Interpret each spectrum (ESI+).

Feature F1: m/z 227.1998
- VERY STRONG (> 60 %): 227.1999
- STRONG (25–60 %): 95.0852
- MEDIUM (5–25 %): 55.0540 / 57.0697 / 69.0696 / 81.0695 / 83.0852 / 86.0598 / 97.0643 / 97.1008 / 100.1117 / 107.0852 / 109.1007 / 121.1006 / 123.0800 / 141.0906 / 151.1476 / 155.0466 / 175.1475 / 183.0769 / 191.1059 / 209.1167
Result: Ion C14H27O2+, likely [M+H]+ of C14H26O2; structure open. (p = 0.93). Elutes at 24.8 min.
Peaks:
- 227.1999 precursor
- 175.1475 C13H19+
- 151.1476 C11H19+
- 141.0906 C8H13O2+
- 123.0800 C8H11O+
- 121.1006 C9H13+
- 109.1007 C8H13+
- 107.0852 C8H11+
- 97.1008 C7H13+
- 97.0643 C6H9O+
- 95.0852 C7H11+
- 83.0852 C6H11+
- 81.0695 C6H9+
- 69.0696 C5H9+
- 57.0697 C4H9+
- 55.0540 C4H7+

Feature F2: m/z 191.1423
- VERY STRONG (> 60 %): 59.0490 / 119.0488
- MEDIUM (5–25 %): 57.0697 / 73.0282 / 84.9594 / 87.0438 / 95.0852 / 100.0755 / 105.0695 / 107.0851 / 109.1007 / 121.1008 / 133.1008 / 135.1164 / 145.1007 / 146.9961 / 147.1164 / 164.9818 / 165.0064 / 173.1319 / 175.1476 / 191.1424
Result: Composition C13H19O+; not identified further. (p = 1.00). Elutes at 24.8 min.
Peaks:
- 191.1424 precursor
- 173.1319 C13H17+
- 147.1164 C11H15+
- 145.1007 C11H13+
- 135.1164 C10H15+
- 133.1008 C10H13+
- 121.1008 C9H13+
- 119.0488 C8H7O+
- 109.1007 C8H13+
- 107.0851 C8H11+
- 105.0695 C8H9+
- 95.0852 C7H11+
- 59.0490 C3H7O+
- 57.0697 C4H9+

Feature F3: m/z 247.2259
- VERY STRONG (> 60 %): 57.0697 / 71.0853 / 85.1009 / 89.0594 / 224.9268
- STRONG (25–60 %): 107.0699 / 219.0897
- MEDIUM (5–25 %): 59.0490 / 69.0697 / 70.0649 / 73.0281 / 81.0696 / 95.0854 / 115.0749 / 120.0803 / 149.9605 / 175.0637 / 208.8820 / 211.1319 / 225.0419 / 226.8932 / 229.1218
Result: Ion C14H31O3+, likely [M+H]+ of C14H30O3; structure open. (p = 0.98). Elutes at 24.8 min.
Peaks:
- 115.0749 C6H11O2+
- 107.0699 C4H11O3+
- 95.0854 C7H11+
- 85.1009 C6H13+
- 81.0696 C6H9+
- 73.0281 C3H5O2+
- 71.0853 C5H11+
- 69.0697 C5H9+
- 59.0490 C3H7O+
- 57.0697 C4H9+
Structure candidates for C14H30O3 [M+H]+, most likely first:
- 2-(2-decoxyethoxy)ethanol, CCCCCCCCCCOCCOCCO: 13%
- something else: 87%

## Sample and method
Organism or sample type: Archangium primigenium
Acquired on: Orbitrap Fusion
Method: Orbitrap Fusion
Study: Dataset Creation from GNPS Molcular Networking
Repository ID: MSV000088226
